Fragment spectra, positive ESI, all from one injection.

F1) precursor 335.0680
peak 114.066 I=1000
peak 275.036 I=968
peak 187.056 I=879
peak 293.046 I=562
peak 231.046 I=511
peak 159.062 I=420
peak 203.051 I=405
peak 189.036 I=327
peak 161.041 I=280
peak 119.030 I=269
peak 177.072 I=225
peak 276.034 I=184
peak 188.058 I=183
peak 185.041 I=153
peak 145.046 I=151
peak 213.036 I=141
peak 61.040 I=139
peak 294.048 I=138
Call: Unknown. RT = 0.3 min

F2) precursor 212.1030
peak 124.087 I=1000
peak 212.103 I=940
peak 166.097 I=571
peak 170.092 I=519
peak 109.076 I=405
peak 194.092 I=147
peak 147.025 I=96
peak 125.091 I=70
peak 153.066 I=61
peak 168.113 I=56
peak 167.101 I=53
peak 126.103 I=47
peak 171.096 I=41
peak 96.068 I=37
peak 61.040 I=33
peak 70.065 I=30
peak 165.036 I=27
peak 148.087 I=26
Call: Tentative: N-Acetyl-3-methylhistidine (C9H13N3O3, [M+H]+), CC(=O)NC(Cc1cncn1C)C(=O)O, or a close isomer. RT = 0.3 min.
Peak formulas, by exact mass: 109.076 = C6H9N2+ | 124.087 = C6H10N3+ | 126.103 = C6H12N3+ | 148.087 = C8H10N3+ | 153.066 = C7H9N2O2+ | 166.097 = C8H12N3O+ | 168.113 = C8H14N3O+ | 170.092 = C7H12N3O2+ | 194.092 = C9H12N3O2+ | 212.103 = precursor

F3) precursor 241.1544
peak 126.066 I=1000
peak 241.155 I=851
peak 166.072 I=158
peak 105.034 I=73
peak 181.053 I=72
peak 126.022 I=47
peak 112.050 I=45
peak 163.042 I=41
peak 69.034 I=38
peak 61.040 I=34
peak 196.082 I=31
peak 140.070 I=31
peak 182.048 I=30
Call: Unassigned. RT = 0.3 min

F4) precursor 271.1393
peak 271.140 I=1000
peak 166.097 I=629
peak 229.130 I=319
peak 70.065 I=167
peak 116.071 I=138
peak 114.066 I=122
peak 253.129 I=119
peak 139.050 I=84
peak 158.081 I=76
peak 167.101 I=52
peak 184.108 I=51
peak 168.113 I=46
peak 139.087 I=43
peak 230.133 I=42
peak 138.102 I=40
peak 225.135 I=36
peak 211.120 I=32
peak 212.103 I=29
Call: C11H19N4O4+; most likely C11H18N4O4 as [M+H]+. No structure assigned. RT = 0.3 min.
Peak formulas, by exact mass: 70.065 = C4H8N+ | 114.066 = C4H8N3O+ | 116.071 = C5H10NO2+ | 138.102 = C7H12N3+ | 139.050 = C6H7N2O2+ | 139.087 = C7H11N2O+ | 158.081 = C7H12NO3+ | 166.097 = C8H12N3O+ | 168.113 = C8H14N3O+ | 184.108 = C8H14N3O2+ | 212.103 = C9H14N3O3+ | 225.135 = C10H17N4O2+ | 229.130 = C9H17N4O3+ | 253.129 = C11H17N4O3+ | 271.140 = precursor
Structure candidates for C11H18N4O4 [M+H]+, most likely first: CC(=O)NC(CCCN=C1NC(=O)C(C)N1)C(=O)O (in silico) 0.20 | none of these 0.80

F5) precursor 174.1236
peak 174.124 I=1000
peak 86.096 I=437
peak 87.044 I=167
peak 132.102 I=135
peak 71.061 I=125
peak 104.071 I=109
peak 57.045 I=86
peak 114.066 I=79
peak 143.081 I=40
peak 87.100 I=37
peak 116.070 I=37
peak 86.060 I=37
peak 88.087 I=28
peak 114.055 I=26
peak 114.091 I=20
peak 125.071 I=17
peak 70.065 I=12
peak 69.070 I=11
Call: C7H16N3O2+; most likely C7H15N3O2 as [M+H]+. No structure assigned. RT = 0.4 min.
Peak formulas, by exact mass: 57.045 = C2H5N2+ | 71.061 = C3H7N2+ | 86.060 = C4H8NO+ | 86.096 = C5H12N+ | 87.044 = C4H7O2+ | 88.087 = C3H10N3+ | 104.071 = C4H10NO2+ | 114.055 = C5H8NO2+ | 114.066 = C4H8N3O+ | 114.091 = C6H12NO+ | 116.070 = C5H10NO2+ | 132.102 = C6H14NO2+ | 143.081 = C6H11N2O2+ | 174.124 = precursor
Structure candidates for C7H15N3O2 [M+H]+, most likely first: N-amidino-leucine, CC(C)CC(NC(=N)N)C(=O)O 0.15 | N-amidino-isoleucine, CCC(C)C(NC(=N)N)C(=O)O 0.06 | CN=C(NC)NCCCC(=O)O (in silico) 0.05 | CC(C)C(C(=O)O)N(C)C(=N)N (in silico) 0.04 | none of these 0.70

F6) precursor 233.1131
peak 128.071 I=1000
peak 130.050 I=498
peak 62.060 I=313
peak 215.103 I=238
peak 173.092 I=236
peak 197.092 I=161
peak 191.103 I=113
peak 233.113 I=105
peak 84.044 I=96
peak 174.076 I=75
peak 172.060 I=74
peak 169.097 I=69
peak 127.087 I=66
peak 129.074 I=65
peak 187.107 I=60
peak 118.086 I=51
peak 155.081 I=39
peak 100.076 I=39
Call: C9H17N2O5+; most likely C9H16N2O5 as [M+H]+. No structure assigned. RT = 0.4 min.
Peak formulas, by exact mass: 62.060 = C2H8NO+ | 84.044 = C4H6NO+ | 118.086 = C5H12NO2+ | 127.087 = C6H11N2O+ | 128.071 = C6H10NO2+ | 130.050 = C5H8NO3+ | 169.097 = C8H13N2O2+ | 172.060 = C7H10NO4+ | 173.092 = C7H13N2O3+ | 174.076 = C7H12NO4+ | 187.107 = C8H15N2O3+ | 191.103 = C7H15N2O4+ | 197.092 = C9H13N2O3+ | 215.103 = C9H15N2O4+ | 233.113 = precursor
Structure candidates for C9H16N2O5 [M+H]+, most likely first: 2-acetamido-5-(2-hydroxyethylamino)-5-oxopentanoic acid, CC(=O)NC(CCC(=O)NCCO)C(=O)O (in silico) 0.19 | none of these 0.81

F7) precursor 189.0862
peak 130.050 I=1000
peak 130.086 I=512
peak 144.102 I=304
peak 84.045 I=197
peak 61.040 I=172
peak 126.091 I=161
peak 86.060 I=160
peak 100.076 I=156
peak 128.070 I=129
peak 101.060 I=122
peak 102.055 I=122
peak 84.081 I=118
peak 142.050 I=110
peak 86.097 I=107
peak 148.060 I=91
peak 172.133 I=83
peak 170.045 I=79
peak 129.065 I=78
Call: C7H13N2O4+; most likely C7H12N2O4 as [M+H]+. No structure assigned. RT = 0.4 min.
Peak formulas, by exact mass: 84.045 = C4H6NO+ | 84.081 = C5H10N+ | 86.060 = C4H8NO+ | 86.097 = C5H12N+ | 100.076 = C5H10NO+ | 101.060 = C5H9O2+ | 102.055 = C4H8NO2+ | 128.070 = C6H10NO2+ | 129.065 = C5H9N2O2+ | 130.050 = C5H8NO3+ | 130.086 = C6H12NO2+ | 142.050 = C6H8NO3+ | 148.060 = C5H10NO4+

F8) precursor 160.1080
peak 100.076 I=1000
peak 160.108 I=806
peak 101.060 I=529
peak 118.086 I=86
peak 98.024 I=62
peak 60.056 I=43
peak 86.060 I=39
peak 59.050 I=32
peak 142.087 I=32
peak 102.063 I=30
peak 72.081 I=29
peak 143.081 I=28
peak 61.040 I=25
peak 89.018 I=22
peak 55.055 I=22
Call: C6H14N3O2+; most likely C6H13N3O2 as [M+H]+. No structure assigned. RT = 0.4 min.
Peak formulas, by exact mass: 100.076 = C5H10NO+ | 101.060 = C5H9O2+ | 118.086 = C5H12NO2+ | 160.108 = precursor
Structure candidates for C6H13N3O2 [M+H]+, most likely first: delta-guanidinovaleric acid, N=C(N)NCCCCC(=O)O 0.30 | none of these 0.70

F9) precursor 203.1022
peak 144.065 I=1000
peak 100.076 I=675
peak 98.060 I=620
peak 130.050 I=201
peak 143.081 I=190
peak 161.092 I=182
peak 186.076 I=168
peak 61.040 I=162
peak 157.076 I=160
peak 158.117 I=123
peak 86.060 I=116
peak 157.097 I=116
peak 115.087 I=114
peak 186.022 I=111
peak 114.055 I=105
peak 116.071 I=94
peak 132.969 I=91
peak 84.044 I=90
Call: C8H15N2O4+; most likely C8H14N2O4 as [M+H]+. No structure assigned. RT = 0.4 min.
Peak formulas, by exact mass: 84.044 = C4H6NO+ | 86.060 = C4H8NO+ | 98.060 = C5H8NO+ | 100.076 = C5H10NO+ | 114.055 = C5H8NO2+ | 115.087 = C5H11N2O+ | 116.071 = C5H10NO2+ | 130.050 = C5H8NO3+ | 143.081 = C6H11N2O2+ | 144.065 = C6H10NO3+ | 157.097 = C7H13N2O2+ | 161.092 = C6H13N2O3+ | 186.076 = C8H12NO4+

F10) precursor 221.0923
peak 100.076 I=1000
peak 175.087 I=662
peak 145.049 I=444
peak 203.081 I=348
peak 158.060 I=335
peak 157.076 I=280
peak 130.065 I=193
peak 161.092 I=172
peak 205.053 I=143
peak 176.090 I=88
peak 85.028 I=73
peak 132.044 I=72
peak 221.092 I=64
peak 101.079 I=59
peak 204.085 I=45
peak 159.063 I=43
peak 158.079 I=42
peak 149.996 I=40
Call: C11H13N2O3+; most likely C11H12N2O3 as [M+H]+. No structure assigned. RT = 0.4 min.
Peak formulas, by exact mass: 85.028 = C4H5O2+ | 100.076 = C5H10NO+ | 130.065 = C9H8N+ | 132.044 = C8H6NO+ | 157.076 = C10H9N2+ | 158.060 = C10H8NO+ | 175.087 = C10H11N2O+ | 203.081 = C11H11N2O2+ | 221.092 = precursor
Structure candidates for C11H12N2O3 [M+H]+, most likely first: Oxindolylalanine, NC(CC1C(=O)Nc2ccccc21)C(=O)O 0.33 | O=C(O)C1CC2(O)c3ccccc3NC2N1 0.12 | O=CC1CC2(O)c3ccccc3NC2(O)N1 0.05 | none of these 0.50

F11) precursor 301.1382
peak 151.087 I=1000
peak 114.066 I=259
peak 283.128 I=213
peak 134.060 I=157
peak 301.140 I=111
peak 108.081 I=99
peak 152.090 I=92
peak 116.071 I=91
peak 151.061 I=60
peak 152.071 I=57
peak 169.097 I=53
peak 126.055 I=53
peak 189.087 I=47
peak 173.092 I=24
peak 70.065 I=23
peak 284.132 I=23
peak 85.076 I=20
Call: C13H21N2O6+; most likely C13H20N2O6 as [M+H]+. No structure assigned. RT = 0.4 min.
Peak formulas, by exact mass: 108.081 = C7H10N+ | 116.071 = C5H10NO2+ | 126.055 = C6H8NO2+ | 134.060 = C8H8NO+ | 151.087 = C8H11N2O+ | 152.071 = C8H10NO2+ | 169.097 = C8H13N2O2+ | 189.087 = C7H13N2O4+ | 283.128 = C13H19N2O5+ | 301.140 = precursor

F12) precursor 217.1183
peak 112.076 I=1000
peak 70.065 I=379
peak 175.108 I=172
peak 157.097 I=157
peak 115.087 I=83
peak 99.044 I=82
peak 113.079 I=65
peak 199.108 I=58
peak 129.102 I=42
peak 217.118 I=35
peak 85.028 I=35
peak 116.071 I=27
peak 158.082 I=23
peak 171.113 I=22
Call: Neutral formula C9H16N2O4 ([M+H]+); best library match 2,5-Bis(acetylamino)pentanoic acid, SMILES CC(=O)NCCCC(NC(C)=O)C(=O)O. No standard was run, so an isomer is possible. RT = 0.4 min.
Peak formulas, by exact mass: 70.065 = C4H8N+ | 85.028 = C4H5O2+ | 112.076 = C6H10NO+ | 115.087 = C5H11N2O+ | 116.071 = C5H10NO2+ | 129.102 = C6H13N2O+ | 157.097 = C7H13N2O2+ | 158.082 = C7H12NO3+ | 171.113 = C8H15N2O2+ | 175.108 = C7H15N2O3+ | 199.108 = C9H15N2O3+ | 217.118 = precursor

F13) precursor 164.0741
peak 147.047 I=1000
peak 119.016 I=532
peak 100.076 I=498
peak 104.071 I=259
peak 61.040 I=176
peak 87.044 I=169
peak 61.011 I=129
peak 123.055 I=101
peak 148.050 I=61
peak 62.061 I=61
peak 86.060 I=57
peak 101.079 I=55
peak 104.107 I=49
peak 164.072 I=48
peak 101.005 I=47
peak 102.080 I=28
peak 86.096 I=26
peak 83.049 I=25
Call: Composition C6H14NO2S+; not identified further. RT = 0.4 min.
Peak formulas, by exact mass: 61.011 = C2H5S+ | 62.061 = C2H8NO+ | 86.060 = C4H8NO+ | 87.044 = C4H7O2+ | 100.076 = C5H10NO+ | 101.005 = C4H5OS+ | 104.071 = C4H10NO2+ | 104.107 = C5H14NO+ | 119.016 = C4H7O2S+ | 147.047 = C6H11O2S+

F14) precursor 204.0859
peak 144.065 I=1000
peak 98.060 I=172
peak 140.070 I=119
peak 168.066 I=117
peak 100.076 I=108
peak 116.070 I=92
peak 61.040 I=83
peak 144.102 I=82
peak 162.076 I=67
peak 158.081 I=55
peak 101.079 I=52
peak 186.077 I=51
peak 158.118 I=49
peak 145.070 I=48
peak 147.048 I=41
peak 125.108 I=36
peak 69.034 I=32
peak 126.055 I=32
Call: C8H14NO5+; most likely C8H13NO5 as [M+H]+. No structure assigned. Likely class: Carboxylic acids and derivatives. RT = 0.4 min.
Peak formulas, by exact mass: 98.060 = C5H8NO+ | 100.076 = C5H10NO+ | 116.070 = C5H10NO2+ | 140.070 = C7H10NO2+ | 144.065 = C6H10NO3+ | 158.081 = C7H12NO3+ | 162.076 = C6H12NO4+ | 168.066 = C8H10NO3+ | 186.077 = C8H12NO4+
Structure candidates for C8H13NO5 [M+H]+, most likely first: N2-Acetyl-aminoadipate, CC(=O)NC(CCCC(=O)O)C(=O)O 0.17 | 2-[acetyl(methyl)amino]pentanedioic acid, CC(=O)N(C)C(CCC(=O)O)C(=O)O 0.04 | none of these 0.79

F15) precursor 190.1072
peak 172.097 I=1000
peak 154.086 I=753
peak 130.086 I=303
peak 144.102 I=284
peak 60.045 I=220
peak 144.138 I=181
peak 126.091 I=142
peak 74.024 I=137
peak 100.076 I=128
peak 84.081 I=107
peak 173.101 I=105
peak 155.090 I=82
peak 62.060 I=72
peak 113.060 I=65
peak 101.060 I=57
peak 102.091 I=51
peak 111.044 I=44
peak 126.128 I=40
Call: Composition C8H16NO4+; not identified further. RT = 0.5 min.
Peak formulas, by exact mass: 60.045 = C2H6NO+ | 62.060 = C2H8NO+ | 74.024 = C2H4NO2+ | 84.081 = C5H10N+ | 100.076 = C5H10NO+ | 101.060 = C5H9O2+ | 102.091 = C5H12NO+ | 111.044 = C6H7O2+ | 113.060 = C6H9O2+ | 126.091 = C7H12NO+ | 130.086 = C6H12NO2+ | 144.102 = C7H14NO2+ | 154.086 = C8H12NO2+ | 172.097 = C8H14NO3+

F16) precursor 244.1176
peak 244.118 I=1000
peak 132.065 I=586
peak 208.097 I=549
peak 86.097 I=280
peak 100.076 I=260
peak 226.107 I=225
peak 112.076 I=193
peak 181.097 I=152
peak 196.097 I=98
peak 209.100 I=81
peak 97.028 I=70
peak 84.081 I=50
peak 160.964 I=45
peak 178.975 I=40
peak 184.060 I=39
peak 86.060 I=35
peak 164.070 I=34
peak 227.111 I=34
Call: Composition C11H18NO5+; not identified further. Another ion of the same compound would help confirm this. RT = 0.5 min.
Peak formulas, by exact mass: 84.081 = C5H10N+ | 86.060 = C4H8NO+ | 86.097 = C5H12N+ | 97.028 = C5H5O2+ | 100.076 = C5H10NO+ | 112.076 = C6H10NO+ | 132.065 = C5H10NO3+ | 164.070 = C9H10NO2+ | 184.060 = C8H10NO4+ | 196.097 = C10H14NO3+ | 208.097 = C11H14NO3+ | 226.107 = C11H16NO4+ | 244.118 = precursor

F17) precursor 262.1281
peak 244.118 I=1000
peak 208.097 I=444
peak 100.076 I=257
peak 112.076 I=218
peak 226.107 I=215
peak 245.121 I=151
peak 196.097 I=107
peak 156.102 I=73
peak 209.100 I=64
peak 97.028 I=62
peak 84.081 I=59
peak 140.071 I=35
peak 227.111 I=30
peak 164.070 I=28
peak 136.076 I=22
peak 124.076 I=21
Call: C11H20NO6+; most likely C11H19NO6 as [M+H]+. No structure assigned. RT = 0.5 min.
Peak formulas, by exact mass: 84.081 = C5H10N+ | 97.028 = C5H5O2+ | 100.076 = C5H10NO+ | 112.076 = C6H10NO+ | 156.102 = C8H14NO2+ | 196.097 = C10H14NO3+ | 208.097 = C11H14NO3+ | 226.107 = C11H16NO4+ | 244.118 = C11H18NO5+
Structure candidates for C11H19NO6 [M+H]+, most likely first: O=C1CCCCN1CC1(O)OC(CO)C(O)C1O (in silico) 0.12 | CC1CCC(=O)N1CC1(O)OCC(O)C(O)C1O 0.07 | O=C1CCCCN1CC1(O)OCC(O)C(O)C1O (in silico) 0.05 | O=C1CCCCN1C1OC(CO)C(O)C(O)C1O 0.05 | none of these 0.71

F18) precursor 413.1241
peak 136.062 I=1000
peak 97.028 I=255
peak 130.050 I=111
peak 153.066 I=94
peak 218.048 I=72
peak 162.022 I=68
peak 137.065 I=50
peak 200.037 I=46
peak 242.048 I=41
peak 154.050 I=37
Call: C15H21N6O6S+; most likely C15H20N6O6S as [M+H]+. No structure assigned. RT = 0.5 min.
Peak formulas, by exact mass: 97.028 = C5H5O2+ | 130.050 = C5H8NO3+ | 136.062 = C5H6N5+ | 153.066 = C7H9N2O2+ | 162.022 = C5H8NO3S+ | 200.037 = C8H10NO3S+ | 218.048 = C8H12NO4S+ | 242.048 = C10H12NO4S+
Structure candidates for C15H20N6O6S [M+H]+, most likely first: CC(=O)NC(CSCC1OC(n2cnc3c(N)ncnc32)C(O)C1O)C(=O)O (in silico) 0.22 | none of these 0.78

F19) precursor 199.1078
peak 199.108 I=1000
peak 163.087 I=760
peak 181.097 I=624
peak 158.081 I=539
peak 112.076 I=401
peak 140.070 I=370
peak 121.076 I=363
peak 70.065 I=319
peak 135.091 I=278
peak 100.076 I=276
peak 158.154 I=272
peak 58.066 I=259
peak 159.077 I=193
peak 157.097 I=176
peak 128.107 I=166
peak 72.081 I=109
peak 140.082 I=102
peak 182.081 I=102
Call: Composition C9H15N2O3+; not identified further. RT = 0.5 min.
Peak formulas, by exact mass: 58.066 = C3H8N+ | 70.065 = C4H8N+ | 72.081 = C4H10N+ | 100.076 = C5H10NO+ | 112.076 = C6H10NO+ | 121.076 = C7H9N2+ | 128.107 = C7H14NO+ | 135.091 = C8H11N2+ | 140.070 = C7H10NO2+ | 157.097 = C7H13N2O2+ | 158.081 = C7H12NO3+ | 159.077 = C6H11N2O3+ | 163.087 = C9H11N2O+ | 181.097 = C9H13N2O2+ | 182.081 = C9H12NO3+ | 199.108 = precursor

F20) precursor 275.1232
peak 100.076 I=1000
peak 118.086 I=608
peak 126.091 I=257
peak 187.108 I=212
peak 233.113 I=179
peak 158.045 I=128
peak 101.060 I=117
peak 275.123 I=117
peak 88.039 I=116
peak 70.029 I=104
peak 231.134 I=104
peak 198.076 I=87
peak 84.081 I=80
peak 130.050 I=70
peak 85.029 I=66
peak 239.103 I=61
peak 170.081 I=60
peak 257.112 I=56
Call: C11H19N2O6+; most likely C11H18N2O6 as [M+H]+. No structure assigned. Likely class: Carboxylic acids and derivatives. RT = 0.5 min.
Peak formulas, by exact mass: 70.029 = C3H4NO+ | 84.081 = C5H10N+ | 85.029 = C4H5O2+ | 88.039 = C3H6NO2+ | 100.076 = C5H10NO+ | 101.060 = C5H9O2+ | 118.086 = C5H12NO2+ | 126.091 = C7H12NO+ | 130.050 = C5H8NO3+ | 158.045 = C6H8NO4+ | 170.081 = C8H12NO3+ | 187.108 = C8H15N2O3+ | 198.076 = C9H12NO4+ | 231.134 = C10H19N2O4+ | 233.113 = C9H17N2O5+ | 239.103 = C11H15N2O4+ | 257.112 = C11H17N2O5+ | 275.123 = precursor

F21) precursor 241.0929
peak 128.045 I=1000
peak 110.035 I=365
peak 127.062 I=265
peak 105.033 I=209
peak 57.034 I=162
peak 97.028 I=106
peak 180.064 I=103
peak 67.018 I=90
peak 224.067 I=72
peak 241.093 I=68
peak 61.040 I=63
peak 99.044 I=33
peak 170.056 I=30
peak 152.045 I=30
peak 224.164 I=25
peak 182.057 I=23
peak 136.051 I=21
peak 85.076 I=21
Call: Composition C9H13N4O4+; not identified further. RT = 0.5 min.
Peak formulas, by exact mass: 57.034 = C3H5O+ | 67.018 = C4H3O+ | 97.028 = C5H5O2+ | 105.033 = C7H5O+ | 110.035 = C4H4N3O+ | 127.062 = C4H7N4O+ | 128.045 = C4H6N3O2+ | 180.064 = C7H8N4O2+• | 224.067 = C9H10N3O4+ | 241.093 = precursor

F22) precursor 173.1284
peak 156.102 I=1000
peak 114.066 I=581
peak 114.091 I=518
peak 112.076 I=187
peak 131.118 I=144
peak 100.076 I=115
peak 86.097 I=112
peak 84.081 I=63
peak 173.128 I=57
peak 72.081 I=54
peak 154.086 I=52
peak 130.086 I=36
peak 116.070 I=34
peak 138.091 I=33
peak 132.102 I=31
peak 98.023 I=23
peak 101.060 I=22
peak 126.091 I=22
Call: Composition C8H17N2O2+; not identified further. RT = 0.5 min.
Peak formulas, by exact mass: 72.081 = C4H10N+ | 84.081 = C5H10N+ | 86.097 = C5H12N+ | 100.076 = C5H10NO+ | 112.076 = C6H10NO+ | 114.091 = C6H12NO+ | 131.118 = C6H15N2O+ | 156.102 = C8H14NO2+ | 173.128 = precursor

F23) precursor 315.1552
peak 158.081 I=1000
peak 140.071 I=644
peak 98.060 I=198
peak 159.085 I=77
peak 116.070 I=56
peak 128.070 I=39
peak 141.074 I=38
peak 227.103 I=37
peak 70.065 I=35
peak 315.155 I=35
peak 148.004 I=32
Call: Level 3: related to the [M+H-H2O]+ ion of 3-hydroxypentanoyl L-2-aminoadipic acid, CCC(O)CC(=O)NC(CCCC(=O)O)C(=O)O, with +C3H5NO (+71.0371 Da). That gives C14H23N2O6+. The link is tentative. RT = 0.5 min.
Peak formulas, by exact mass: 70.065 = C4H8N+ | 98.060 = C5H8NO+ | 116.070 = C5H10NO2+ | 140.071 = C7H10NO2+ | 158.081 = C7H12NO3+ | 227.103 = C10H15N2O4+ | 315.155 = precursor

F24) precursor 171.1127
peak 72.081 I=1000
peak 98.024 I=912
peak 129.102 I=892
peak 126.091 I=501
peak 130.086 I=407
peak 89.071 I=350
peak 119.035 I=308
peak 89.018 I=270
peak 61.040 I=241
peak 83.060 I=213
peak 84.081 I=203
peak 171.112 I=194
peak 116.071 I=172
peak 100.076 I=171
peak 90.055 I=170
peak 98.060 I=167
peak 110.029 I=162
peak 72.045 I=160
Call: Composition C8H15N2O2+; not identified further. RT = 0.6 min.
Peak formulas, by exact mass: 72.045 = C3H6NO+ | 72.081 = C4H10N+ | 83.060 = C4H7N2+ | 84.081 = C5H10N+ | 89.071 = C3H9N2O+ | 90.055 = C3H8NO2+ | 98.024 = C4H4NO2+ | 98.060 = C5H8NO+ | 100.076 = C5H10NO+ | 116.071 = C5H10NO2+ | 126.091 = C7H12NO+ | 129.102 = C6H13N2O+ | 130.086 = C6H12NO2+ | 171.112 = precursor

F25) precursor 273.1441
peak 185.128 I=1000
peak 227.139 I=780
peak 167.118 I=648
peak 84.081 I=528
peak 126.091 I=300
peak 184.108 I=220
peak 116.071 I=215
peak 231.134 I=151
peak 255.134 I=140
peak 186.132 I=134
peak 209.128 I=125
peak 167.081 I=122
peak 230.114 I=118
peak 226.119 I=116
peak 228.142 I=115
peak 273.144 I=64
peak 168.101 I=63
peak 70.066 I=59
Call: Composition C12H21N2O5+; not identified further. RT = 0.6 min.
Peak formulas, by exact mass: 70.066 = C4H8N+ | 84.081 = C5H10N+ | 116.071 = C5H10NO2+ | 126.091 = C7H12NO+ | 167.081 = C8H11N2O2+ | 167.118 = C9H15N2O+ | 168.101 = C9H14NO2+ | 185.128 = C9H17N2O2+ | 209.128 = C11H17N2O2+ | 227.139 = C11H19N2O3+ | 231.134 = C10H19N2O4+ | 255.134 = C12H19N2O4+ | 273.144 = precursor

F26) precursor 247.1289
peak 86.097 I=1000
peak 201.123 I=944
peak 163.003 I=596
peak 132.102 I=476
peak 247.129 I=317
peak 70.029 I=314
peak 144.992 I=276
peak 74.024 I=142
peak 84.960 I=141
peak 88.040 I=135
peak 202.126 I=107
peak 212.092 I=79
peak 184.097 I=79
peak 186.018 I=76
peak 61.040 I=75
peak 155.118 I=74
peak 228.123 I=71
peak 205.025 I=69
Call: Composition C10H19N2O5+; not identified further. RT = 0.6 min.
Peak formulas, by exact mass: 70.029 = C3H4NO+ | 74.024 = C2H4NO2+ | 86.097 = C5H12N+ | 88.040 = C3H6NO2+ | 132.102 = C6H14NO2+ | 155.118 = C8H15N2O+ | 184.097 = C9H14NO3+ | 201.123 = C9H17N2O3+ | 212.092 = C10H14NO4+ | 247.129 = precursor

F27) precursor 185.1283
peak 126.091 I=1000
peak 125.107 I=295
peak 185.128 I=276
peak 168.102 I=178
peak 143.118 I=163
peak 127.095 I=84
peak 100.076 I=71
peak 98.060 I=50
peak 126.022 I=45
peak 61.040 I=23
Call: Composition C9H17N2O2+; not identified further. RT = 0.6 min.
Peak formulas, by exact mass: 98.060 = C5H8NO+ | 100.076 = C5H10NO+ | 125.107 = C7H13N2+ | 126.091 = C7H12NO+ | 143.118 = C7H15N2O+ | 168.102 = C9H14NO2+ | 185.128 = precursor

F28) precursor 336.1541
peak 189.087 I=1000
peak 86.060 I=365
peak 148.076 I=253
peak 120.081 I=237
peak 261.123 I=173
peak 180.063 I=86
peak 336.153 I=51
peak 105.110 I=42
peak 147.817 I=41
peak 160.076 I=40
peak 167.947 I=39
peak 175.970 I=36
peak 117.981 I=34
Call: C16H22N3O5+; most likely C16H21N3O5 as [M+H]+. No structure assigned. RT = 0.6 min.
Peak formulas, by exact mass: 86.060 = C4H8NO+ | 120.081 = C8H10N+ | 148.076 = C9H10NO+ | 189.087 = C7H13N2O4+ | 261.123 = C14H17N2O3+ | 336.153 = precursor
Structure candidates for C16H21N3O5 [M+H]+, most likely first: NC(Cc1ccccc1)C(=O)N1CC(O)CC1C(=O)NCC(=O)O (in silico) 0.22 | none of these 0.78

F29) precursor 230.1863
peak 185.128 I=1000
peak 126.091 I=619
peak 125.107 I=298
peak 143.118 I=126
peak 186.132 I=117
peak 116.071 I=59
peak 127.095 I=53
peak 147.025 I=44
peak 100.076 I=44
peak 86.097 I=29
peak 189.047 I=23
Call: Composition C11H24N3O2+; not identified further. RT = 0.6 min.
Peak formulas, by exact mass: 100.076 = C5H10NO+ | 116.071 = C5H10NO2+ | 125.107 = C7H13N2+ | 126.091 = C7H12NO+ | 143.118 = C7H15N2O+ | 185.128 = C9H17N2O2+

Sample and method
Species: Rattus norvegicus
Instrument: Q Exactive
Preparation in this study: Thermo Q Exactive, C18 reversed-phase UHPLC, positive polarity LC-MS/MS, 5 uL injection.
Run details: method: C18 RP-UHPLC, Q Exactive, positive mode; material: urine
Tags: Urine, Plasma, metabolomics
Repository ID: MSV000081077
